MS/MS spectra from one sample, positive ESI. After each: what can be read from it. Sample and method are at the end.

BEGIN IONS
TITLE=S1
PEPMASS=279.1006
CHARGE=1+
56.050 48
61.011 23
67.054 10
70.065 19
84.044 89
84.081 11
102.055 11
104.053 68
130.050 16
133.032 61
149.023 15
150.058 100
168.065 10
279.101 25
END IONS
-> The precursor loses C5H7NO3 (pyroglutamic acid) to 150.058. C10H18N2O5S, [M+H]+: gamma-Glutamylmethionine or an isomer (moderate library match). CSCCC(NC(=O)CCC(N)C(=O)O)C(=O)O. Observed at 0.7 min.

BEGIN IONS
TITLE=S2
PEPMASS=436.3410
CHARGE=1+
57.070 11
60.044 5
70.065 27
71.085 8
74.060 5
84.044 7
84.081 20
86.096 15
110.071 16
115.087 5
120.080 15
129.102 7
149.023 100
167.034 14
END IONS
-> Assigned ions: 167.034 C8H7O4+, 149.023 C8H5O3+, 71.085 C5H11+, 57.070 C4H9+. Composition C26H46NO4+; not identified further. Class: Benzene and substituted derivatives. Observed at 0.9 min.

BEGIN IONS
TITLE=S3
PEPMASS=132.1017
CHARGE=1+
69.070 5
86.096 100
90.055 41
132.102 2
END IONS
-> Peaks explained: 90.055 C3H8NO2+, 86.096 C5H12N+, 69.070 C5H9+. Composition C6H14NO2+; not identified further. Class: Carboxylic acids and derivatives. May be an in-source fragment. Observed at 0.5 min.

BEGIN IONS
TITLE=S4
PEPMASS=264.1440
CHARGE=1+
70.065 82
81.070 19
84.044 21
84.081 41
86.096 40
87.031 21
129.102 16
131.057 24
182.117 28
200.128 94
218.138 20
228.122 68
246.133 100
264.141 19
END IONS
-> Assigned ions: 246.133 C11H20NO5+, 200.128 C10H18NO3+. Likely formula C11H21NO6 ([M+H]+, ion C11H22NO6+). Observed at 0.9 min.
Structure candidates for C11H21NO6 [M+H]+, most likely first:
0.42 CC(C)CC(NCC(=O)C(O)C(O)CO)C(=O)O
0.06 CC(C)CC(NCC1(O)OCC(O)C1O)C(=O)O (in silico)
0.04 CCC(C)C(NCC(=O)C(O)C(O)CO)C(=O)O
0.48 other

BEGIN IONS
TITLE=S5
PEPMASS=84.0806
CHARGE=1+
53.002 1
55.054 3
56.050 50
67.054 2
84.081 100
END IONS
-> Fragments: 67.054 C5H7+, 56.050 C3H6N+, 55.054 C4H7+. Composition C5H10N+; not identified further. Observed at 0.8 min.

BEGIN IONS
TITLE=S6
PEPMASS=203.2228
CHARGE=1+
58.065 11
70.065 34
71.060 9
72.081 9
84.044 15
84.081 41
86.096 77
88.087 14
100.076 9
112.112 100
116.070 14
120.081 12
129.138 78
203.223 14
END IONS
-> Fragment formulas: 129.138 C7H17N2+, 84.081 C5H10N+. C10H26N4, [M+H]+: Spermine or an isomer (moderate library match). NCCCNCCCCNCCCN. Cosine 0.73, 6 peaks. Observed at 0.5 min.

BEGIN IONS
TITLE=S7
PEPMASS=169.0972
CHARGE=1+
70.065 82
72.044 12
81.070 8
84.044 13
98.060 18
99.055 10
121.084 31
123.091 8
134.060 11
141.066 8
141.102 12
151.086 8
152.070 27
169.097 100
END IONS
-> Assigned ions: 152.070 C8H10NO2+, 98.060 C5H8NO+, 70.065 C4H8N+. Composition C8H13N2O2+; not identified further. Observed at 0.7 min.
Structure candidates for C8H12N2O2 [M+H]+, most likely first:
0.30 Cyclo(-Ala-Pro), CC1N=C(O)C2CCCN2C1=O
0.18 N-prop-2-enoylpyrrolidine-2-carboxamide, C=CC(=O)NC(=O)C1CCCN1
0.52 other

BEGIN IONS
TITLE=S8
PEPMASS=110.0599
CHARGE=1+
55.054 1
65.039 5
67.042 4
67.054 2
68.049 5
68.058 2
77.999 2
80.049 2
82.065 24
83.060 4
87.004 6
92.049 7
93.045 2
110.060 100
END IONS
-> Main product ions: 92.049 C6H6N+, 82.065 C5H8N+. Best ion formula, uncertain: C6H8NO+. Observed at 0.9 min.

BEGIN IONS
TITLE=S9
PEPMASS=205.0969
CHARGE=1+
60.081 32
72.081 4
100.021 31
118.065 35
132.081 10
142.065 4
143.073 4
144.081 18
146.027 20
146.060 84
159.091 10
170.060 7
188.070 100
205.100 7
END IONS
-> Main product ions: 188.070 C11H10NO2+, 146.060 C9H8NO+. Tentative: Tryptophan (C11H12N2O2, [M+H]+), NC(Cc1c[nH]c2ccccc12)C(=O)O, or a close isomer. Observed at 0.7 min.

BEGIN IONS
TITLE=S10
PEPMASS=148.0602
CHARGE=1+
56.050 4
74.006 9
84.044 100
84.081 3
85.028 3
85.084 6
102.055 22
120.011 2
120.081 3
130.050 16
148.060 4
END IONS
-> Peaks explained: 130.050 C5H8NO3+, 102.055 C4H8NO2+, 84.044 C4H6NO+, 56.050 C3H6N+. Neutral formula C5H9NO4 ([M+H]+); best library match glutamic acid, SMILES NC(CCC(=O)O)C(=O)O. Stereochemistry is not determined. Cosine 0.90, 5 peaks. Observed at 0.7 min.

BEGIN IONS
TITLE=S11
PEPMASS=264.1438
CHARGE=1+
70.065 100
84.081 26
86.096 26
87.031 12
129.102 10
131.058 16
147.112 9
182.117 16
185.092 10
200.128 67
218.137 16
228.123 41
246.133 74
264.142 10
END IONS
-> Assigned ions: 246.133 C11H20NO5+, 70.065 C4H8N+. Likely formula C11H21NO6 ([M+H]+, ion C11H22NO6+). Observed at 0.5 min.
Structure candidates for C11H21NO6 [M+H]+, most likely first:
0.42 CC(C)CC(NCC(=O)C(O)C(O)CO)C(=O)O
0.06 CC(C)CC(NCC1(O)OCC(O)C1O)C(=O)O (in silico)
0.04 CCC(C)C(NCC(=O)C(O)C(O)CO)C(=O)O
0.48 other

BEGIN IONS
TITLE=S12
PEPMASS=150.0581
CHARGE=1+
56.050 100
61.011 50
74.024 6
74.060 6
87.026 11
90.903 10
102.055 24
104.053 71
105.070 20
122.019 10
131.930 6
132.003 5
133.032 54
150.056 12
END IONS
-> Fragments: 133.032 C5H9O2S+, 104.053 C4H10NS+, 56.050 C3H6N+. Level 2: Methionine | C5H11NO2S | [M+H]+ | CSCCC(N)C(=O)O. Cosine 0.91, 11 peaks. Observed at 1.0 min.

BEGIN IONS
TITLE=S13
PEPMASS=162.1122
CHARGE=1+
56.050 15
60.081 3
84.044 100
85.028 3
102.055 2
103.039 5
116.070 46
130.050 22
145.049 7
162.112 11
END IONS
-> Main product ions: 116.070 C5H10NO2+, 84.044 C4H6NO+. Composition C7H16NO3+; not identified further. Observed at 0.8 min.

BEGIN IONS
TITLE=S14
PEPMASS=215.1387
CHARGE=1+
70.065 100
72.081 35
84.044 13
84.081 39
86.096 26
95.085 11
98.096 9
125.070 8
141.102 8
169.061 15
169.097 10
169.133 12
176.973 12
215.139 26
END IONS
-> Fragments: 84.081 C5H10N+, 72.081 C4H10N+, 70.065 C4H8N+. Likely formula C10H18N2O3 ([M+H]+, ion C10H19N2O3+). Observed at 0.8 min.

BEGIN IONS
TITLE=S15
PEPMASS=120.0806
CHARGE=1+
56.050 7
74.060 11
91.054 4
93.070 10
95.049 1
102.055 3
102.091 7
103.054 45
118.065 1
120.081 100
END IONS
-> Main product ions: 103.054 C8H7+, 93.070 C7H9+, 56.050 C3H6N+. Composition C8H10N+; not identified further. May be an in-source fragment. Observed at 0.6 min.

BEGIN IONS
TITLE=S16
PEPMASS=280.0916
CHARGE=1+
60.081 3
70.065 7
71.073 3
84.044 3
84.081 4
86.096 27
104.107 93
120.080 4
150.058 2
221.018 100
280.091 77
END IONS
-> Neutral formula C8H20NO6P ([M+Na]+); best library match Glycero-3-phosphocholine, SMILES C[N+](C)(C)CCOP(=O)([O-])OCC(O)CO. Stereochemistry is not determined. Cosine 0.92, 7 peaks. Observed at 0.6 min.

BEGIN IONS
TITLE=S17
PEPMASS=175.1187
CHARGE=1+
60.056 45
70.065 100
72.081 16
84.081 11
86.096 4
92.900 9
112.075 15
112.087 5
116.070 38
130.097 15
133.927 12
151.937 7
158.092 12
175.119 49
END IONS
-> Peaks explained: 158.092 C6H12N3O2+, 130.097 C5H12N3O+, 116.070 C5H10NO2+, 112.087 C5H10N3+, 72.081 C4H10N+, 70.065 C4H8N+. C6H14N4O2, [M+H]+: Arginine or an isomer (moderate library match). N=C(N)NCCCC(N)C(=O)O. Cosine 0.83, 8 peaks. Observed at 0.8 min.

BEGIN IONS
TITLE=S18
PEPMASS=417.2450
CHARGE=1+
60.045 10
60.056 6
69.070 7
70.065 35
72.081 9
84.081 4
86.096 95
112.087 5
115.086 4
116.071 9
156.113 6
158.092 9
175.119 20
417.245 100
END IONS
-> Fragments: 175.119 C6H15N4O2+, 86.096 C5H12N+, 70.065 C4H8N+. Likely formula C17H32N6O6 ([M+H]+, ion C17H33N6O6+). Class: Polypeptides. Observed at 1.0 min.

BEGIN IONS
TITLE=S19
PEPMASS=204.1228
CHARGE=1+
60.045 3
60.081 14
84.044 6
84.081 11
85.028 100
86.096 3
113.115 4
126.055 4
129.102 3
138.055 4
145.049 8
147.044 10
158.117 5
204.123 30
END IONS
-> Fragments: 158.117 C8H16NO2+, 145.049 C6H9O4+, 85.028 C4H5O2+, 84.081 C5H10N+, 84.044 C4H6NO+, 60.081 C3H10N+. Composition C9H18NO4+; not identified further. Observed at 0.5 min.
Structure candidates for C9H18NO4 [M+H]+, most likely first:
0.30 Acetylcarnitine, CC(=O)OC(CC(=O)O)C[N+](C)(C)C
0.70 other

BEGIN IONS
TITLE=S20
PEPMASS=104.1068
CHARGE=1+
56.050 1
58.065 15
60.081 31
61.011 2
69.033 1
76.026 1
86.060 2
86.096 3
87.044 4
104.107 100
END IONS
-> Composition C5H14NO+; not identified further. Class: Organonitrogen compounds. Observed at 1.0 min.

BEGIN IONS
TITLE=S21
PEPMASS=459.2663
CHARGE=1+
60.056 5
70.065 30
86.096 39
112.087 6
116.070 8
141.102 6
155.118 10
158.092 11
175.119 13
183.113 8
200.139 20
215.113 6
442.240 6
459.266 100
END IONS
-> Fragments: 200.139 C9H18N3O2+, 175.119 C6H15N4O2+, 158.092 C6H12N3O2+, 155.118 C8H15N2O+, 86.096 C5H12N+, 70.065 C4H8N+. Likely formula C18H34N8O6 ([M+H]+, ion C18H35N8O6+). Observed at 0.6 min.
Structure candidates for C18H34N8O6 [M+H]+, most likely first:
0.12 CC(C)CC(NC(=O)C(N)CC(N)=O)C(=O)NCC(=O)NC(CCCNC(=N)N)C(=O)O (in silico)
0.88 other

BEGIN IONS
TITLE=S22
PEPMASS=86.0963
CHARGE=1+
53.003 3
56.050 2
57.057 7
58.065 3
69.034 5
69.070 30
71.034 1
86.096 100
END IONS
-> Fragment formulas: 69.070 C5H9+, 58.065 C3H8N+, 56.050 C3H6N+. Composition C5H12N+; not identified further. Observed at 0.6 min.

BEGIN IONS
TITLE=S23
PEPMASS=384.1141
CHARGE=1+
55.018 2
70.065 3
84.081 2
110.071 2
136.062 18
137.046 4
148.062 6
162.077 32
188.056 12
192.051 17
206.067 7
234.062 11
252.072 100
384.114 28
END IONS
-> Assigned ions: 252.072 C9H10N5O4+, 192.051 C7H6N5O2+, 162.077 C7H8N5+, 136.062 C5H6N5+. Level 2: S-N6-succinyladenosine | C14H17N5O8 | [M+H]+ | O=C(O)CC(Nc1ncnc2c1ncn2C1OC(CO)C(O)C1O)C(=O)O. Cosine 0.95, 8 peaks. Observed at 0.8 min.

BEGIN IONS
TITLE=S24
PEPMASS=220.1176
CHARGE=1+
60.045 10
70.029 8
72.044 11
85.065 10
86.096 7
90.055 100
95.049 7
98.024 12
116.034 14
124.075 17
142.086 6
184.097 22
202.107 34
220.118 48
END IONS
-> The precursor loses H2O (water) to 202.107, H4O2 (two waters) to 184.097. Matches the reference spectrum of pantothenic acid. Formula C9H17NO5, ion [M+H]+, structure CC(C)(CO)C(O)C(=O)NCCC(=O)O. A positional isomer or stereoisomer could give the same spectrum. Observed at 0.8 min.

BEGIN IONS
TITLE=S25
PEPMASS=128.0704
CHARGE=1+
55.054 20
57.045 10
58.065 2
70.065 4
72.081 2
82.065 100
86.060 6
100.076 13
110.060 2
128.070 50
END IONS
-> Main product ions: 100.076 C5H10NO+, 86.060 C4H8NO+, 82.065 C5H8N+, 55.054 C4H7+. Composition C6H10NO2+; not identified further. Observed at 0.5 min.

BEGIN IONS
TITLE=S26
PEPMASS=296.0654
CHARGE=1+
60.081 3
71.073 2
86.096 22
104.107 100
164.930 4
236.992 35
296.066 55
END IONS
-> Assigned ions: 236.992 C5H11KO6P+, 104.107 C5H14NO+, 86.096 C5H12N+. Glycero-3-phosphocholine, C[N+](C)(C)CCOP(=O)([O-])OCC(O)CO; C8H20NO6P, [M+K]+. No standard was run. Observed at 0.4 min.
Structure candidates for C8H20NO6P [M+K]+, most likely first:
0.95 Glycero-3-phosphocholine, C[N+](C)(C)CCOP(=O)([O-])OCC(O)CO
0.05 other

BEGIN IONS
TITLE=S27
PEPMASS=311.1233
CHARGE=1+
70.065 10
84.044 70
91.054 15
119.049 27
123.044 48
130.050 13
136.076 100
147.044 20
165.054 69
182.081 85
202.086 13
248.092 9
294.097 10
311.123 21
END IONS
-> Neutral losses: C5H7NO3 (pyroglutamic acid) to 182.081. Characteristic ions: 136.076 tyrosine immonium. Glutamyltyrosine, C14H18N2O6, [M+H]+, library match (level 2). SMILES C(CC(=O)NC(Cc1ccc(O)cc1)C(=O)O)C(N)C(=O)O No standard was run, so an isomer is possible. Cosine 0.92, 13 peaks. Observed at 0.8 min.

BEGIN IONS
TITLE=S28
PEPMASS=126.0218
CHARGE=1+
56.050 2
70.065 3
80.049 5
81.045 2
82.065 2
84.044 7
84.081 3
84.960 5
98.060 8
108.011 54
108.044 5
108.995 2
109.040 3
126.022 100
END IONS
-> Taurine, NCCS(=O)(=O)O; C2H7NO3S, [M+H]+. No standard was run. Observed at 0.4 min.
Structure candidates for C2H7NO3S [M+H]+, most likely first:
0.98 Taurine, NCCS(=O)(=O)O
0.02 other

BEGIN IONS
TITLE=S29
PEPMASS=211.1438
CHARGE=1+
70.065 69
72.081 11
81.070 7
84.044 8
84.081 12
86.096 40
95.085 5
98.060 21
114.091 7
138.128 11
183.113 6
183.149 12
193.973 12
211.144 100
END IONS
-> Marker ions: 86.096 leucine/isoleucine immonium, 70.065 pyrrolinium (proline/pyrrolidine immonium). Tentative: Cyclo(proline-leucine) (C11H18N2O2, [M+H]+), N1C(=O)C2CCCN2C(=O)C1CC(C)C, or a close isomer. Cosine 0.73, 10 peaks. Observed at 0.7 min.

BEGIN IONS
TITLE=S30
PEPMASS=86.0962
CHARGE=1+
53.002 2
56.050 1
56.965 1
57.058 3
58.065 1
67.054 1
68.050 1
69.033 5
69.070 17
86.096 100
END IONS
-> Main product ions: 69.070 C5H9+, 58.065 C3H8N+, 56.050 C3H6N+. Composition C5H12N+; not identified further. May be an in-source fragment. Observed at 1.0 min.

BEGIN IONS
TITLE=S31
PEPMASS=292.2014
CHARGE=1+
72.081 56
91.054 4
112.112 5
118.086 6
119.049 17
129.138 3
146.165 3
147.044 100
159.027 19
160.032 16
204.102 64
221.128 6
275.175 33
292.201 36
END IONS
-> Peaks explained: 275.175 C16H23N2O2+, 221.128 C12H17N2O2+, 204.102 C12H14NO2+, 147.044 C9H7O2+, 119.049 C8H7O+, 72.081 C4H10N+. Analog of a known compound (NCCCCNCCCNC(=O)C=Cc1ccccc1); mass difference +15.9949, +O. Likely C16H25N3O2, observed as [M+H]+. The scaffold is a hypothesis. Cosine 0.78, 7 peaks. Observed at 0.5 min.

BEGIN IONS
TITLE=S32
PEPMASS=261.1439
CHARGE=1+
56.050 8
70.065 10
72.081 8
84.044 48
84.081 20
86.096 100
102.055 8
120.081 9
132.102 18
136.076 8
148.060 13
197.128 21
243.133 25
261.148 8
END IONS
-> Fragments: 86.096 C5H12N+, 84.044 C4H6NO+. Likely formula C11H20N2O5 ([M+H]+, ion C11H21N2O5+). Observed at 0.8 min.
Structure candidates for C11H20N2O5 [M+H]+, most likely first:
0.19 Glu-Leu, CC(C)CC(NC(=O)C(N)CCC(=O)O)C(=O)O
0.10 glutamylisoleucine, CCC(C)C(NC(=O)C(N)CCC(=O)O)C(=O)O
0.71 other

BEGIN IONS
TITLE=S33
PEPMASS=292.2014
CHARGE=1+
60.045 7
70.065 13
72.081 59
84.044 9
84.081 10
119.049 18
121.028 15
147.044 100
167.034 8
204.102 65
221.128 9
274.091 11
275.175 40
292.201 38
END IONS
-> Main product ions: 275.175 C16H23N2O2+, 204.102 C12H14NO2+, 147.044 C9H7O2+, 72.081 C4H10N+. Composition C16H26N3O2+; not identified further. Observed at 1.0 min.

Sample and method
Organism or sample type: Mus musculus
MS platform: Q Exactive
Method: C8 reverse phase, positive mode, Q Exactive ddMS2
Setting: ileum
Treatment: uninfected control
Time: 12 days post infection
Material: small intestine tissue
Distance from anus: 10 cm
Health: healthy
Project: Mice GIMap Small-Intestine Positive
